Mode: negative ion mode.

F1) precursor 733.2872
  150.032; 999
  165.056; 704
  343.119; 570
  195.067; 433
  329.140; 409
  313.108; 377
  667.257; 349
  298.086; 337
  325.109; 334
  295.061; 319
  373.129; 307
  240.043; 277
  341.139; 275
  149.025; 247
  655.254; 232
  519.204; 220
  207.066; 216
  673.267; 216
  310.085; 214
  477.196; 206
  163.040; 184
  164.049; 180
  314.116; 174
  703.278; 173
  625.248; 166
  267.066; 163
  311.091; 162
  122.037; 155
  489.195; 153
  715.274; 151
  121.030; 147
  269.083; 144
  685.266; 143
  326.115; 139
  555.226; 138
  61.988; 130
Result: The ion is C40H45O13-. Collision energy 27.5.
Fragment ions: 121.030 = C7H5O2- | 122.037 = C7H6O2-• | 149.025 = C8H5O3- | 150.032 = C8H6O3-• | 163.040 = C9H7O3- | 164.049 = C9H8O3-• | 165.056 = C9H9O3- | 195.067 = C10H11O4- | 207.066 = C11H11O4- | 240.043 = C14H8O4-• | 267.066 = C16H11O4- | 269.083 = C16H13O4- | 295.061 = C17H11O5- | 298.086 = C17H14O5-• | 310.085 = C18H14O5-• | 313.108 = C18H17O5- | 314.116 = C18H18O5-• | 325.109 = C19H17O5- | 329.140 = C19H21O5- | 341.139 = C20H21O5- | 343.119 = C19H19O6- | 373.129 = C20H21O7- | 519.204 = C30H31O8- | 555.226 = C30H35O10- | 655.254 = C38H39O10- (C2H6O3 lost) | 667.257 = C39H39O10- (CH6O3 lost) | 673.267 = C38H41O11- (C2H4O2 lost) | 685.266 = C39H41O11- (CH4O2 lost) | 703.278 = C39H43O12- (CH2O lost) | 715.274 = C40H43O12- (H2O lost)

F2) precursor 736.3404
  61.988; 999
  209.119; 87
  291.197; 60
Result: Formula only (level 4): ion C33H54NO17-; adduct uncertain. Collision energy 27.5.
Fragment ions: 209.119 = C12H17O3- | 291.197 = C18H27O3-

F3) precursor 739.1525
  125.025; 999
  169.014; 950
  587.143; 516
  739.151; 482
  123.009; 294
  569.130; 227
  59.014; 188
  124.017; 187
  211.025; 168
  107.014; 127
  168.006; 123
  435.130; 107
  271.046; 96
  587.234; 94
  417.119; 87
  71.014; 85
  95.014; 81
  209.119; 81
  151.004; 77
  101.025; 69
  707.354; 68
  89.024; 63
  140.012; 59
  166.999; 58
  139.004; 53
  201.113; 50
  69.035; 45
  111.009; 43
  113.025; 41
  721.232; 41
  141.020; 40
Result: Best formula C35H32O18 as [M-H]-; not identified further. Collision energy 27.5.
Fragment ions: 59.014 = C2H3O2- | 69.035 = C4H5O- | 71.014 = C3H3O2- | 89.024 = C3H5O3- | 95.014 = C5H3O2- | 101.025 = C4H5O3- | 111.009 = C5H3O3- | 113.025 = C5H5O3- | 124.017 = C6H4O3-• | 125.025 = C6H5O3- | 141.020 = C6H5O4- | 168.006 = C7H4O5-• | 169.014 = C7H5O5- | 201.113 = C10H17O4- | 209.119 = C12H17O3- | 211.025 = C9H7O6- | 271.046 = C11H11O8- | 417.119 = C21H21O9- | 435.130 = C21H23O10- | 569.130 = C28H25O13- | 587.143 = C28H27O14- | 739.151 = C35H31O18- (precursor)

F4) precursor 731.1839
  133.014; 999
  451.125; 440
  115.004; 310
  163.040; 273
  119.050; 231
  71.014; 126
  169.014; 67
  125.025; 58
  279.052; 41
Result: Tentative composition C34H35O18-. Collision energy 27.5.
Fragment ions: 71.014 = C3H3O2- | 115.004 = C4H3O4- | 119.050 = C8H7O- | 125.025 = C6H5O3- | 133.014 = C4H5O5- | 163.040 = C9H7O3- | 169.014 = C7H5O5- | 279.052 = C13H11O7- | 451.125 = C21H23O11-

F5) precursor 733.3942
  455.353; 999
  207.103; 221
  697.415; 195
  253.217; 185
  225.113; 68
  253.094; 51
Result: Unassigned. Collision energy 27.5.

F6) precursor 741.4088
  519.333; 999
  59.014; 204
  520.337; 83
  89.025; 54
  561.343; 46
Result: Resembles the [M+CH3COO]- spectrum of a known compound (CC(CC(O)C(O)C(C)(C)O)C1CCC2(C)C3CCC4C(C)(C(=O)OC5OC(CO)C(O)C(O)C5O)C(O)CC(O)C45CC35CCC12C, m/z 743.4223); the precursor differs by -H2. That gives C36H58O12 ([M+CH3COO]-). The scaffold is a hypothesis. Collision energy 27.5.
Fragment ions: 89.025 = C3H5O3- | 519.333 = C30H47O7- | 561.343 = C32H49O8-

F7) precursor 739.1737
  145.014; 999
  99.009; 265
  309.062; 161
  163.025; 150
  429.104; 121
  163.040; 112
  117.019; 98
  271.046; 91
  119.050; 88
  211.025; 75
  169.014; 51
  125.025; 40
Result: Tentative composition C32H35O20-. Collision energy 27.5.
Fragment ions: 99.009 = C4H3O3- | 117.019 = C4H5O4- | 119.050 = C8H7O- | 125.025 = C6H5O3- | 145.014 = C5H5O5- | 163.025 = C5H7O6- | 163.040 = C9H7O3- | 169.014 = C7H5O5- | 211.025 = C9H7O6- | 271.046 = C11H11O8- | 309.062 = C14H13O8- | 429.104 = C18H21O12-

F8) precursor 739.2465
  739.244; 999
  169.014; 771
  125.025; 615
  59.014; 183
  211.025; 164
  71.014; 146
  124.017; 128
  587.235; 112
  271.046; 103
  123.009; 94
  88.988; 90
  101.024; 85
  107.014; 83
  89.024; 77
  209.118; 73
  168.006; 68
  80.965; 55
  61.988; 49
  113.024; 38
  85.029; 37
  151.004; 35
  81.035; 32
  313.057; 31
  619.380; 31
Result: Likely formula C34H44O18 ([M-H]-, ion C34H43O18-). Collision energy 27.5.
Fragment ions: 59.014 = C2H3O2- | 71.014 = C3H3O2- | 81.035 = C5H5O- | 85.029 = C4H5O2- | 88.988 = C2HO4- | 89.024 = C3H5O3- | 101.024 = C4H5O3- | 113.024 = C5H5O3- | 124.017 = C6H4O3-• | 125.025 = C6H5O3- | 169.014 = C7H5O5- | 209.118 = C12H17O3- | 211.025 = C9H7O6- | 271.046 = C11H11O8- | 313.057 = C13H13O9- | 587.235 = C27H39O14- | 739.244 = C34H43O18- (precursor)

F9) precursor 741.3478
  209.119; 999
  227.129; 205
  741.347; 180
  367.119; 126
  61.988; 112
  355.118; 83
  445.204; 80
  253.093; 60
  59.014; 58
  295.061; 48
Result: No annotation. Collision energy 27.5.

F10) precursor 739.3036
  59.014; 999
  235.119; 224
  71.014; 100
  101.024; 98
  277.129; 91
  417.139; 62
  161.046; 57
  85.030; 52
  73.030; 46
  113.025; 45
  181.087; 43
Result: Tentative composition C32H51O19-. Collision energy 27.5.
Fragment ions: 59.014 = C2H3O2- | 71.014 = C3H3O2- | 73.030 = C3H5O2- | 85.030 = C4H5O2- | 101.024 = C4H5O3- | 113.025 = C5H5O3- | 161.046 = C6H9O5- | 181.087 = C10H13O3- | 235.119 = C10H19O6- | 277.129 = C12H21O7-

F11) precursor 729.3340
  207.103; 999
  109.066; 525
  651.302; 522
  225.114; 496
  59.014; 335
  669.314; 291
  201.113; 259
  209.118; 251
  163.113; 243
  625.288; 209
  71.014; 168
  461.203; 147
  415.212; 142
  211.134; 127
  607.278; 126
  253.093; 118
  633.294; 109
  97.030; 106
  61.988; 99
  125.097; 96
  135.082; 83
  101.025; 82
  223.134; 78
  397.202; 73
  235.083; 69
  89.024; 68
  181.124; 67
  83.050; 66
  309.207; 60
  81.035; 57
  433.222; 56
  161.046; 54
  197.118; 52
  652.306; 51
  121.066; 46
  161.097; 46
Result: Tentative composition C35H53O16-. Collision energy 27.5.
Fragment ions: 59.014 = C2H3O2- | 71.014 = C3H3O2- | 81.035 = C5H5O- | 83.050 = C5H7O- | 89.024 = C3H5O3- | 97.030 = C5H5O2- | 101.025 = C4H5O3- | 109.066 = C7H9O- | 121.066 = C8H9O- | 125.097 = C8H13O- | 135.082 = C9H11O- | 161.046 = C6H9O5- | 161.097 = C11H13O- | 163.113 = C11H15O- | 181.124 = C11H17O2- | 197.118 = C11H17O3- | 201.113 = C10H17O4- | 207.103 = C12H15O3- | 209.118 = C12H17O3- | 211.134 = C12H19O3- | 223.134 = C13H19O3- | 225.114 = C12H17O4- | 235.083 = C9H15O7- | 253.093 = C9H17O8- | 309.207 = C18H29O4- | 397.202 = C24H29O5- | 415.212 = C24H31O6- | 433.222 = C24H33O7- | 461.203 = C21H33O11- | 607.278 = C31H43O12- | 625.288 = C31H45O13- | 633.294 = C33H45O12- (C2H8O4 lost) | 651.302 = C33H47O13- (C2H6O3 lost) | 669.314 = C33H49O14- (C2H4O2 lost)

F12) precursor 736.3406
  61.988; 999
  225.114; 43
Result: Precursor ion composition C33H54NO17-; no structure assigned. Collision energy 27.5.
Fragment ions: 225.114 = C12H17O4-

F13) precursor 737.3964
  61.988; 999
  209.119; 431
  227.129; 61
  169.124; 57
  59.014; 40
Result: Unknown. Collision energy 27.5.

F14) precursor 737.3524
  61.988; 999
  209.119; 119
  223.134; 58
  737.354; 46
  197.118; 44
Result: Unassigned. Collision energy 27.5.

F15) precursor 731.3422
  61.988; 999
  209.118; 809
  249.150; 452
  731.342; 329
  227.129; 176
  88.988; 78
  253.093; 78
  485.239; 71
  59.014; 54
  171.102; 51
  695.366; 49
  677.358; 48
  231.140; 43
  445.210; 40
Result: Unassigned. Collision energy 27.5.

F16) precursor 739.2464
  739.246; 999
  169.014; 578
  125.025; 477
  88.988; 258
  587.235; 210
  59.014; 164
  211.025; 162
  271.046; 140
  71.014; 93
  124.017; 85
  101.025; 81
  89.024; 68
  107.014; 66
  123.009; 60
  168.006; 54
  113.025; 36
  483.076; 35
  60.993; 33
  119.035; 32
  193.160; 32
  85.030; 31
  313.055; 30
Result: Likely formula C34H44O18 ([M-H]-, ion C34H43O18-). Collision energy 27.5.
Fragment ions: 59.014 = C2H3O2- | 60.993 = CHO3- | 71.014 = C3H3O2- | 85.030 = C4H5O2- | 88.988 = C2HO4- | 89.024 = C3H5O3- | 101.025 = C4H5O3- | 113.025 = C5H5O3- | 119.035 = C4H7O4- | 124.017 = C6H4O3-• | 125.025 = C6H5O3- | 169.014 = C7H5O5- | 193.160 = C13H21O- | 211.025 = C9H7O6- | 271.046 = C11H11O8- | 587.235 = C27H39O14- | 739.246 = C34H43O18- (precursor)

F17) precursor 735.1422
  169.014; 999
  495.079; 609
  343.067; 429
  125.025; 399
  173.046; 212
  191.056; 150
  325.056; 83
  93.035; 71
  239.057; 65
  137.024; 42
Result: Tentative composition C32H31O20-. Collision energy 27.5.
Fragment ions: 93.035 = C6H5O- | 125.025 = C6H5O3- | 137.024 = C7H5O3- | 169.014 = C7H5O5- | 173.046 = C7H9O5- | 191.056 = C7H11O6- | 239.057 = C11H11O6- | 325.056 = C14H13O9- | 343.067 = C14H15O10- | 495.079 = C21H19O14-

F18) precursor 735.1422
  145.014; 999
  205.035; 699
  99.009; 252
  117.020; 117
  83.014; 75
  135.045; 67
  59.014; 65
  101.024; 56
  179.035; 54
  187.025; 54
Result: Formula C32H32O20 ([M-H]-), rings plus double bonds: 17. No structure assigned. Collision energy 27.5.
Fragment ions: 59.014 = C2H3O2- | 83.014 = C4H3O2- | 99.009 = C4H3O3- | 101.024 = C4H5O3- | 117.020 = C4H5O4- | 135.045 = C8H7O2- | 145.014 = C5H5O5- | 179.035 = C9H7O4- | 187.025 = C7H7O6- | 205.035 = C7H9O7-

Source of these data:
Source given for the study: Stachyurus yunnanensis
Mass spectrometer: Q Exactive
Title: Reference metabolome of Stachyurus yunnanensis, several tissues, redundant spectra removed
